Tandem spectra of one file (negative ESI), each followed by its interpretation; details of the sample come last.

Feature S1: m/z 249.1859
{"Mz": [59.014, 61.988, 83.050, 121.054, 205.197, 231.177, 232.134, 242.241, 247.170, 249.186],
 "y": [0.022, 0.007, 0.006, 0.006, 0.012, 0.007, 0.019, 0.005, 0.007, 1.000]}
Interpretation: Ion formula C16H25O2-; adduct and structure open. Estimated probability 0.99. Collision energy 27.5.
Peak formulas, by exact mass: m/z 59.014 C2H3O2- loss of C14H22 | m/z 83.050 C5H7O- loss of C11H18O | m/z 205.197 C15H25- loss of CO2 | m/z 231.177 C16H23O- loss of H2O | m/z 249.186 C16H25O2- (precursor)

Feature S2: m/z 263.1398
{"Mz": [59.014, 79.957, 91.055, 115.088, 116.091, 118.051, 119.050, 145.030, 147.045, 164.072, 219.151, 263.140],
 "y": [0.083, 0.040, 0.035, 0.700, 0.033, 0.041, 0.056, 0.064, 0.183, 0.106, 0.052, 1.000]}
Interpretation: Level 3: C14H20N2O3 | [M-H]- | Valylphenylalanine or isomer | CC(C)C(N)C(=O)NC(Cc1ccccc1)C(=O)O. Collision energy 27.5.
Peak formulas, by exact mass: m/z 91.055 C7H7- loss of C7H12N2O3 | m/z 115.088 C5H11N2O- loss of C9H8O2 | m/z 147.045 C9H7O2- loss of C5H12N2O | m/z 164.072 C9H10NO2- loss of C5H9NO | m/z 219.151 C13H19N2O- loss of CO2 | m/z 263.140 C14H19N2O3- (precursor)

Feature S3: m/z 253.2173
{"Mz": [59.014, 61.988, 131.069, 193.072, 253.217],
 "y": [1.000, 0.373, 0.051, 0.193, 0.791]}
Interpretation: Ion formula C16H29O2-; adduct and structure open. Estimated probability 0.92. Collision energy 27.5.
Peak formulas, by exact mass: m/z 59.014 C2H3O2- loss of C14H26 | m/z 253.217 C16H29O2- (precursor)

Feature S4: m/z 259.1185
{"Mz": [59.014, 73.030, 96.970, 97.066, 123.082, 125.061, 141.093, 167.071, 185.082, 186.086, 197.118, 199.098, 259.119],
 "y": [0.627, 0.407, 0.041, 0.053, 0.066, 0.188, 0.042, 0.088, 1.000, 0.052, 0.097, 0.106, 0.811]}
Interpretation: Ion formula C12H19O6-; adduct and structure open. Estimated probability 1.00. Collision energy 27.5.
Peak formulas, by exact mass: m/z 59.014 C2H3O2- | m/z 73.030 C3H5O2- loss of C9H14O4 | m/z 97.066 C6H9O- loss of C6H10O5 | m/z 123.082 C8H11O- loss of C4H8O5 | m/z 125.061 C7H9O2- loss of C5H10O4 | m/z 141.093 C8H13O2- loss of C4H6O4 | m/z 167.071 C9H11O3- loss of C3H8O3 | m/z 185.082 C9H13O4- loss of C3H6O2 | m/z 197.118 C11H17O3- loss of CH2O3 | m/z 199.098 C10H15O4- loss of C2H4O2 | m/z 259.119 C12H19O6- (precursor)

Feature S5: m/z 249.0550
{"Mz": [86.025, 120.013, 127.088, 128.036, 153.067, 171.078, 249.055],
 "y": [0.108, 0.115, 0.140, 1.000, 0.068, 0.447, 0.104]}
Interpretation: [M-H]- of gamma-Glutamylcysteine (C8H14N2O5S); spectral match. NC(CCC(O)=NC(CS)C(=O)O)C(=O)O. Collision energy 27.5.
Peak formulas, by exact mass: m/z 86.025 C3H4NO2- loss of C5H9NO3S | m/z 120.013 C3H6NO2S- loss of C5H7NO3 | m/z 127.088 C6H11N2O- loss of C2H2O4S | m/z 128.036 C5H6NO3- loss of C3H7NO2S | m/z 153.067 C7H9N2O2- loss of CH4O3S | m/z 171.078 C7H11N2O3- loss of CH2O2S | m/z 249.055 C8H13N2O5S- (precursor)

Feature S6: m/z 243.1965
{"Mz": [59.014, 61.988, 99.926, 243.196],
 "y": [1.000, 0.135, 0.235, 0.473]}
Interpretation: Ion formula C14H27O3-; adduct and structure open. Estimated probability 0.95. Collision energy 27.5.
Peak formulas, by exact mass: m/z 59.014 C2H3O2- loss of C12H24O | m/z 243.196 C14H27O3- (precursor)

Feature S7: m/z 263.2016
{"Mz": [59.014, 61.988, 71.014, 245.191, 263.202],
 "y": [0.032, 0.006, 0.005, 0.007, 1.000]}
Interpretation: Ion formula C17H27O2-; adduct and structure open. Estimated probability 1.00. Collision energy 27.5.
Peak formulas, by exact mass: m/z 59.014 C2H3O2- | m/z 71.014 C3H3O2- loss of C14H24 | m/z 245.191 C17H25O- loss of H2O | m/z 263.202 C17H27O2- (precursor)

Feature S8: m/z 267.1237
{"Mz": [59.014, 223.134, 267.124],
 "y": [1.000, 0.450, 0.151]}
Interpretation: C14H19O5-; most likely C14H20O5 as [M-H]-. No structure assigned. Estimated probability 0.98. Collision energy 27.5.
Peak formulas, by exact mass: m/z 59.014 C2H3O2- | m/z 223.134 C13H19O3- loss of CO2 | m/z 267.124 C14H19O5- (precursor)

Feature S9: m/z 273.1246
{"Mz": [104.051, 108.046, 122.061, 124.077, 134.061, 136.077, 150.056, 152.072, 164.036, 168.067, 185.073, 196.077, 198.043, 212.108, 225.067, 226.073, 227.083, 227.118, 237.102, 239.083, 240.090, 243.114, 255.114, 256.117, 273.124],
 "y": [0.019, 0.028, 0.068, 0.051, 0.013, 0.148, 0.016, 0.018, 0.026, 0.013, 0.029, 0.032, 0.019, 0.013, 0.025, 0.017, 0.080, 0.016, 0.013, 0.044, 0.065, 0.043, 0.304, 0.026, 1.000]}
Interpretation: Ion formula C15H17N2O3-; adduct and structure open. Estimated probability 0.99. Collision energy 27.5.
Peak formulas, by exact mass: m/z 104.051 C7H6N- loss of C8H11NO3 | m/z 108.046 C6H6NO- loss of C9H11NO2 | m/z 122.061 C7H8NO- loss of C8H9NO2 | m/z 124.077 C7H10NO- loss of C8H7NO2 | m/z 134.061 C8H8NO- loss of C7H9NO2 | m/z 136.077 C8H10NO- loss of C7H7NO2 | m/z 150.056 C8H8NO2- loss of C7H9NO | m/z 152.072 C8H10NO2- loss of C7H7NO | m/z 164.036 C8H6NO3- loss of C7H11N | m/z 168.067 C8H10NO3- loss of C7H7N | m/z 185.073 C11H9N2O- loss of C4H8O2 | m/z 196.077 C13H10NO- loss of C2H7NO2 | m/z 212.108 C14H14NO- loss of CH3NO2 | m/z 225.067 C13H9N2O2- loss of C2H8O | m/z 227.083 C13H11N2O2- loss of C2H6O | m/z 239.083 C14H11N2O2- loss of CH6O | m/z 240.090 C14H12N2O2-• | m/z 243.114 C14H15N2O2- loss of CH2O | m/z 255.114 C15H15N2O2- loss of H2O | m/z 273.124 C15H17N2O3- (precursor)

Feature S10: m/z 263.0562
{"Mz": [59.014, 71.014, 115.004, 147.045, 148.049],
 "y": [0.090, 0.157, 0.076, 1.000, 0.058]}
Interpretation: C13H11O6-; most likely C13H12O6 as [M-H]-. No structure assigned. Estimated probability 1.00. Collision energy 27.5.
Possible structures for C13H12O6 [M-H]- (probability): 2-[(E)-3-phenylprop-2-enoyl]oxybutanedioic acid, O=C(O)CC(OC(=O)C=Cc1ccccc1)C(=O)O (in silico): 19% | not listed: 81%
Peak formulas, by exact mass: m/z 59.014 C2H3O2- | m/z 71.014 C3H3O2- loss of C10H8O4 | m/z 115.004 C4H3O4- loss of C9H8O2 | m/z 147.045 C9H7O2- loss of C4H4O4

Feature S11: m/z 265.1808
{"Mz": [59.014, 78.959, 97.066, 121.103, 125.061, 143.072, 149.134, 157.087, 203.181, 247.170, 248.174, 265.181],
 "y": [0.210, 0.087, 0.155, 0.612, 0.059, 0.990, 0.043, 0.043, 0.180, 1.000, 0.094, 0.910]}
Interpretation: Ion formula C16H25O3-; adduct and structure open. Estimated probability 1.00. Collision energy 27.5.
Peak formulas, by exact mass: m/z 59.014 C2H3O2- | m/z 97.066 C6H9O- loss of C10H16O2 | m/z 121.103 C9H13- loss of C7H12O3 | m/z 125.061 C7H9O2- loss of C9H16O | m/z 143.072 C7H11O3- loss of C9H14 | m/z 149.134 C11H17- loss of C5H8O3 | m/z 157.087 C8H13O3- loss of C8H12 | m/z 203.181 C15H23- loss of CH2O3 | m/z 247.170 C16H23O2- loss of H2O | m/z 265.181 C16H25O3- (precursor)

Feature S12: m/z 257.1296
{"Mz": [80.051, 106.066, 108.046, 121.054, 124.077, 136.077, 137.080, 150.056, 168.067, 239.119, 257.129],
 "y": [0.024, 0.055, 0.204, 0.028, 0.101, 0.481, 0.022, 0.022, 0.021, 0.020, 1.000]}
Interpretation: C15H17N2O2-; most likely C15H18N2O2 as [M-H]-. No structure assigned. Estimated probability 0.97. Collision energy 27.5.
Possible structures for C15H18N2O2 [M-H]- (probability): CCC1=C(C)C(=O)NC1=Cc1[nH]c(C)c(C=O)c1C: 24% | CCC1=C(C)C(=O)NC1=Cc1[nH]c(C=O)c(C)c1C: 16% | not listed: 60%
Peak formulas, by exact mass: m/z 80.051 C5H6N- loss of C10H11NO2 | m/z 106.066 C7H8N- loss of C8H9NO2 | m/z 108.046 C6H6NO- loss of C9H11NO | m/z 124.077 C7H10NO- loss of C8H7NO | m/z 136.077 C8H10NO- loss of C7H7NO | m/z 150.056 C8H8NO2- loss of C7H9N | m/z 239.119 C15H15N2O- loss of H2O | m/z 257.129 C15H17N2O2- (precursor)

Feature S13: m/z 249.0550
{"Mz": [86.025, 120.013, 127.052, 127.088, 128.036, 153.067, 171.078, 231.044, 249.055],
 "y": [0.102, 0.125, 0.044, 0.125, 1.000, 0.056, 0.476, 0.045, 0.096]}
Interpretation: [M-H]- of gamma-Glutamylcysteine (C8H14N2O5S); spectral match. NC(CCC(O)=NC(CS)C(=O)O)C(=O)O. Collision energy 27.5.
Peak formulas, by exact mass: m/z 86.025 C3H4NO2- loss of C5H9NO3S | m/z 120.013 C3H6NO2S- loss of C5H7NO3 | m/z 127.088 C6H11N2O- loss of C2H2O4S | m/z 128.036 C5H6NO3- loss of C3H7NO2S | m/z 153.067 C7H9N2O2- loss of CH4O3S | m/z 171.078 C7H11N2O3- loss of CH2O2S | m/z 231.044 C8H11N2O4S- loss of H2O | m/z 249.055 C8H13N2O5S- (precursor)

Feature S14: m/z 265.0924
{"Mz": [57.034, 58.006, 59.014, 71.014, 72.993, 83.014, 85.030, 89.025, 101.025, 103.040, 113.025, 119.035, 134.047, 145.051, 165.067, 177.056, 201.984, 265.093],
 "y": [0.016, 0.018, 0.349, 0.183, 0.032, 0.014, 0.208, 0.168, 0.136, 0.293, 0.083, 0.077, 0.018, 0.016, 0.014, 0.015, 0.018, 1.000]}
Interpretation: C10H17O8-; most likely C10H18O8 as [M-H]-. No structure assigned. Estimated probability 0.99. Collision energy 27.5.
Possible structures for C10H18O8 [M-H]- (probability): CC(C)(OC1OC(CO)C(O)C(O)C1O)C(=O)O: 23% | not listed: 77%
Peak formulas, by exact mass: m/z 57.034 C3H5O- | m/z 59.014 C2H3O2- | m/z 71.014 C3H3O2- loss of C7H14O6 | m/z 72.993 C2HO3- loss of C8H16O5 | m/z 83.014 C4H3O2- loss of C6H14O6 | m/z 85.030 C4H5O2- loss of C6H12O6 | m/z 89.025 C3H5O3- loss of C7H12O5 | m/z 101.025 C4H5O3- loss of C6H12O5 | m/z 103.040 C4H7O3- loss of C6H10O5 | m/z 113.025 C5H5O3- loss of C5H12O5 | m/z 119.035 C4H7O4- loss of C6H10O4 | m/z 145.051 C6H9O4- loss of C4H8O4 | m/z 265.093 C10H17O8- (precursor)

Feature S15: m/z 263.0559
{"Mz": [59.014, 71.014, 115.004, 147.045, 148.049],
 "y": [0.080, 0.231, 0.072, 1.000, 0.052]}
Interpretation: C13H11O6-; most likely C13H12O6 as [M-H]-. No structure assigned. Estimated probability 1.00. Collision energy 27.5.
Possible structures for C13H12O6 [M-H]- (probability): 2-[(E)-3-phenylprop-2-enoyl]oxybutanedioic acid, O=C(O)CC(OC(=O)C=Cc1ccccc1)C(=O)O (in silico): 19% | not listed: 81%
Peak formulas, by exact mass: m/z 59.014 C2H3O2- | m/z 71.014 C3H3O2- loss of C10H8O4 | m/z 115.004 C4H3O4- loss of C9H8O2 | m/z 147.045 C9H7O2- loss of C4H4O4

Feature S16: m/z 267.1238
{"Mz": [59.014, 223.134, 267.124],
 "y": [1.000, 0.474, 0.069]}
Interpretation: C14H19O5-; most likely C14H20O5 as [M-H]-. No structure assigned. Estimated probability 0.98. Collision energy 27.5.
Peak formulas, by exact mass: m/z 59.014 C2H3O2- | m/z 223.134 C13H19O3- loss of CO2 | m/z 267.124 C14H19O5- (precursor)

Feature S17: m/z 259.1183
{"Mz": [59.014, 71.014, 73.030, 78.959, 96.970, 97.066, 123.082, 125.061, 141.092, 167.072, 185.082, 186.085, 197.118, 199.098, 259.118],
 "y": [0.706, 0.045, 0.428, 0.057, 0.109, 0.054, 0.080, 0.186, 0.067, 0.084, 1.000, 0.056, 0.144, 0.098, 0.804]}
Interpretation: Ion formula C12H19O6-; adduct and structure open. Estimated probability 1.00. Collision energy 27.5.
Peak formulas, by exact mass: m/z 59.014 C2H3O2- | m/z 71.014 C3H3O2- loss of C9H16O4 | m/z 73.030 C3H5O2- loss of C9H14O4 | m/z 97.066 C6H9O- loss of C6H10O5 | m/z 123.082 C8H11O- loss of C4H8O5 | m/z 125.061 C7H9O2- loss of C5H10O4 | m/z 141.092 C8H13O2- loss of C4H6O4 | m/z 167.072 C9H11O3- loss of C3H8O3 | m/z 185.082 C9H13O4- loss of C3H6O2 | m/z 197.118 C11H17O3- loss of CH2O3 | m/z 199.098 C10H15O4- loss of C2H4O2 | m/z 259.118 C12H19O6- (precursor)

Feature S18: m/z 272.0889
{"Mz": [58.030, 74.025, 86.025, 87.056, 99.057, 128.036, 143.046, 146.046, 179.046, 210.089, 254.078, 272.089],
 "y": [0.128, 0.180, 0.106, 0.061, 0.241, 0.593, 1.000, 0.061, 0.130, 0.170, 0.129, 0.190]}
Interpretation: Ion formula C10H14N3O6-; adduct and structure open. Likely class: Carboxylic acids and derivatives. Estimated probability 1.00. Collision energy 27.5.
Peak formulas, by exact mass: m/z 58.030 C2H4NO- | m/z 74.025 C2H4NO2- loss of C8H10N2O4 | m/z 86.025 C3H4NO2- loss of C7H10N2O4 | m/z 87.056 C3H7N2O- loss of C7H7NO5 | m/z 99.057 C4H7N2O- loss of C6H7NO5 | m/z 128.036 C5H6NO3- loss of C5H8N2O3 | m/z 143.046 C5H7N2O3- loss of C5H7NO3 | m/z 146.046 C5H8NO4- loss of C5H6N2O2 | m/z 179.046 C8H7N2O3- loss of C2H7NO3 | m/z 210.089 C9H12N3O3- loss of CH2O3 | m/z 254.078 C10H12N3O5- loss of H2O | m/z 272.089 C10H14N3O6- (precursor)

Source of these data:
Study organism: Carica papaya
Instrument: Q Exactive
Project: Reference metabolome of Carica papaya, several tissues, redundant spectra removed
